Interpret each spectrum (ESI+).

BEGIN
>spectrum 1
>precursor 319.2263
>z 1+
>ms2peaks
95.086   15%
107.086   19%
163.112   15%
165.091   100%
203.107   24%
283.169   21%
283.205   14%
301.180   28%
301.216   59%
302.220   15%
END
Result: Ion formula C20H31O3+; adduct and structure open. Confidence 0.99. RT 4.3 min.
Annotated peaks: 301.216 = C20H29O2+ | 283.205 = C20H27O+ | 203.107 = C13H15O2+ | 165.091 = C10H13O2+ | 163.112 = C11H15O+ | 107.086 = C8H11+ | 95.086 = C7H11+

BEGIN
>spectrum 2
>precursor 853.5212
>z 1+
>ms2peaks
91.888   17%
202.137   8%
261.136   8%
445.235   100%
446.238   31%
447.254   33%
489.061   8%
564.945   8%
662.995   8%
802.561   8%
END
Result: No annotation. RT 4.3 min.

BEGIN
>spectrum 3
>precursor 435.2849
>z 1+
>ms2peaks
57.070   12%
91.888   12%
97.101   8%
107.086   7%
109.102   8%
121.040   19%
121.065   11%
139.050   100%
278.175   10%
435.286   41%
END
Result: Ion formula C24H39N2O5+; adduct and structure open. Confidence 0.97. RT 4.3 min.
Annotated peaks: 435.286 = C24H39N2O5+ precursor | 278.175 = C16H24NO3+ | 139.050 = C6H7N2O2+ | 121.065 = C8H9O+ | 121.040 = C6H5N2O+ | 109.102 = C8H13+ | 107.086 = C8H11+ | 97.101 = C7H13+ | 57.070 = C4H9+

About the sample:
Organism: Homo sapiens
Instrument: Q Exactive
Sample: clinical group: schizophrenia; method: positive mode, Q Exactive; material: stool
Data set: Schizophrenia and aging study
